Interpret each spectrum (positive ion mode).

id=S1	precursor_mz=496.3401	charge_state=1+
m=86.098;h=81
m=104.106;h=251 [C5H14NO+]
m=125.004;h=81
m=163.015;h=86 [C5H8O4P+]
m=164.918;h=75
m=173.078;h=81
m=184.074;h=999
m=185.076;h=124
m=199.040;h=75
m=200.892;h=79
m=233.079;h=79
m=313.274;h=124 [C19H37O3+]
m=317.056;h=101
m=357.162;h=86
m=435.308;h=76
m=439.206;h=80
m=494.571;h=169
m=496.343;h=188 [C24H51NO7P+ precursor]
Assignment: Level 3: LPC 16:0 | C24H50NO7P | [M+H]+. Elutes at 6.8 min.

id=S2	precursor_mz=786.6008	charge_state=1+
m=86.099;h=67
m=138.864;h=84
m=140.070;h=70 [C7H10NO2+]
m=184.075;h=999 [C12H10NO+]
m=185.077;h=126
m=185.129;h=84
m=186.077;h=90
m=239.233;h=67
m=262.928;h=70
m=274.090;h=68
m=355.144;h=74 [C21H24O3P+]
m=383.198;h=65
m=450.969;h=91
m=463.297;h=63
m=464.299;h=62
m=464.333;h=81
m=605.548;h=158 [C39H73O4+]
m=786.594;h=99 [C44H85NO8P+ precursor]
Assignment: The ion is C44H85NO8P+. Class: Glycerophospholipids. Elutes at 7.9 min.

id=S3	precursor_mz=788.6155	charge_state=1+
m=96.926;h=83
m=101.061;h=75 [C5H9O2+]
m=109.100;h=60 [C8H13+]
m=184.074;h=999
m=185.074;h=160
m=204.148;h=68
m=231.131;h=59
m=411.271;h=61
m=414.883;h=59
m=419.283;h=106
m=420.232;h=60
m=461.289;h=70
m=462.269;h=65
m=605.548;h=74 [C39H73O4+]
m=606.555;h=85
m=687.628;h=66
m=786.565;h=73
m=788.618;h=117 [C44H87NO8P+ precursor]
Assignment: phosphatidylcholine; PC 36:1; C44H86NO8P; [M+H]+. Elutes at 8.1 min.

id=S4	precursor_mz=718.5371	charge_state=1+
m=125.000;h=84
m=126.132;h=82
m=140.068;h=105
m=149.136;h=83
m=237.126;h=84
m=282.277;h=87 [C18H36NO+]
m=309.310;h=86
m=321.240;h=90 [C20H33O3+]
m=345.131;h=115
m=365.242;h=86 [C18H38O5P+]
m=365.307;h=80
m=377.265;h=99 [C23H37O4+]
m=379.284;h=117 [C23H39O4+]
m=393.224;h=80
m=577.515;h=999 [C37H69O4+]
m=578.516;h=330
m=579.524;h=146
m=579.597;h=80
Assignment: [M+H]+ of PE 34:1, C39H76NO8P (rule-based lipid annotation). Elutes at 8.2 min.

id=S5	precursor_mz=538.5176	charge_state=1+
m=87.096;h=62
m=96.082;h=63
m=107.052;h=45
m=137.138;h=47
m=155.147;h=54
m=235.186;h=48
m=252.267;h=200 [C17H34N+]
m=253.271;h=52
m=264.269;h=999 [C18H34N+]
m=265.275;h=117
m=282.279;h=178 [C18H36NO+]
m=283.283;h=54
m=285.302;h=46
m=310.184;h=49
m=325.263;h=44
m=395.249;h=47
m=425.238;h=59
m=520.508;h=59 [C34H66NO2+ (H2O lost)]
Assignment: Fragments are those of a ceramide. Mass fits Cer 18:1;O2/16:0, C34H67NO3, as [M+H]+. Elutes at 8.8 min.

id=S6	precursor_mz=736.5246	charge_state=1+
m=184.074;h=999 [C5H15NO4P+]
m=185.078;h=283
m=227.207;h=88
m=239.246;h=113
m=241.196;h=100 [C18H25+]
m=251.233;h=88
m=362.267;h=89 [C22H36NO3+]
m=395.186;h=94
m=421.263;h=156
m=433.245;h=92
m=508.553;h=92
m=580.258;h=100
m=589.503;h=92
m=599.505;h=391 [C39H67O4+]
m=698.457;h=103
m=733.551;h=89
m=734.581;h=95
m=736.523;h=543 [C42H75NO7P+ precursor]
Assignment: ether phosphatidylcholine; PC O-34:6; C42H74NO7P; [M+H]+. Elutes at 8.9 min.

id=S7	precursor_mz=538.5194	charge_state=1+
m=109.105;h=58
m=120.951;h=74
m=151.145;h=59
m=165.117;h=65
m=252.271;h=124
m=256.265;h=88 [C16H34NO+]
m=264.268;h=999 [C18H34N+]
m=265.273;h=249
m=265.311;h=65
m=282.278;h=145 [C18H36NO+]
m=283.285;h=130
m=289.123;h=57
m=330.266;h=68
m=335.149;h=57
m=491.348;h=75
m=493.378;h=58
m=502.493;h=95 [C34H64NO+ (2 H2O lost)]
m=536.573;h=180
Assignment: Head-group and chain ions give ceramide: Cer 18:1;O2/16:0, C34H67NO3, [M+H]+. Elutes at 9.3 min.

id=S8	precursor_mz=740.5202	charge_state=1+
m=120.967;h=176 [C2H2O4P+]
m=164.010;h=339 [C4H7NO4P+]
m=264.277;h=152
m=282.272;h=263
m=313.279;h=192
m=313.318;h=174
m=314.287;h=243
m=339.290;h=183 [C21H39O3+]
m=415.320;h=163 [C27H43O3+]
m=558.488;h=214 [C36H64NO3+]
m=578.522;h=158
m=599.506;h=999 [C39H67O4+]
m=600.503;h=375
m=603.543;h=261
m=683.478;h=158
m=697.463;h=270 [C38H68NO8P+•]
m=698.482;h=172 [C39H71O8P+•]
m=740.517;h=198 [C41H75NO8P+ precursor]
Assignment: Lipid: PE 36:4 (C41H74NO8P, [M+H]+). Elutes at 9.5 min.

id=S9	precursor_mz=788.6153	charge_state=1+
m=119.089;h=60
m=125.003;h=42
m=135.084;h=40
m=184.074;h=999 [C5H15NO4P+]
m=185.078;h=55
m=189.086;h=40
m=346.160;h=50
m=347.175;h=43 [C20H28O3P+]
m=353.165;h=61
m=519.363;h=83
m=531.305;h=41
m=605.553;h=78
m=727.533;h=48
m=728.582;h=43
m=729.522;h=59
m=786.513;h=361
m=786.591;h=102
m=788.613;h=85 [C44H87NO8P+ precursor]
Assignment: phosphatidylcholine; PC 36:1; C44H86NO8P; [M+H]+. Only the total of carbons and double bonds is known. Elutes at 10.8 min.

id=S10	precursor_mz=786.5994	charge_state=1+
m=114.034;h=70
m=151.087;h=71
m=184.073;h=999 [C5H15NO4P+]
m=185.079;h=85
m=195.000;h=68
m=217.088;h=94
m=255.145;h=73
m=279.122;h=82 [C15H19O5+]
m=433.249;h=70
m=435.266;h=70
m=534.540;h=76
m=593.447;h=80
m=600.509;h=117 [C35H71NO4P+]
m=606.564;h=130 [C42H72NO+]
m=725.521;h=80
m=783.198;h=89
m=784.569;h=94
m=786.601;h=73 [C44H85NO8P+ precursor]
Assignment: phosphatidylcholine; PC 36:2; C44H84NO8P; [M+H]+. Sum composition; the individual chains are not resolved. Elutes at 11.1 min.

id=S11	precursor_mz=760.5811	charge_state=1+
m=125.001;h=83 [C2H6O4P+]
m=147.113;h=83
m=166.097;h=100
m=174.876;h=76
m=184.075;h=999 [C12H10NO+]
m=185.079;h=243
m=186.080;h=89
m=193.084;h=88
m=239.104;h=92 [C9H20O5P+]
m=320.224;h=80
m=340.164;h=86
m=516.283;h=76
m=549.403;h=80
m=619.512;h=103
m=694.459;h=88
m=757.437;h=79
m=758.588;h=172
m=760.581;h=130 [C42H83NO8P+ precursor]
Assignment: Level 3: PC 34:1 | C42H82NO8P | [M+H]+. Elutes at 11.3 min.

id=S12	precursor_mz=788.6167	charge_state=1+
m=82.949;h=86
m=90.977;h=91
m=164.007;h=296
m=166.141;h=75
m=169.113;h=75
m=171.135;h=75
m=177.113;h=103
m=184.074;h=999 [C5H15NO4P+]
m=225.142;h=88
m=358.245;h=80
m=443.259;h=79
m=455.158;h=82
m=645.490;h=76
m=666.493;h=79
m=688.653;h=88
m=731.338;h=80
m=747.493;h=120
m=788.626;h=86
Assignment: The ion is C44H87NO8P+. Class: Glycerophospholipids. Elutes at 13.1 min.

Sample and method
Organism: Pseudomonas aeruginosa
Mass spectrometer: maXis
Run details: treatment: bicarbonate; strain: PACF08
Project: Bicarbonate and Pseudomonas 3D
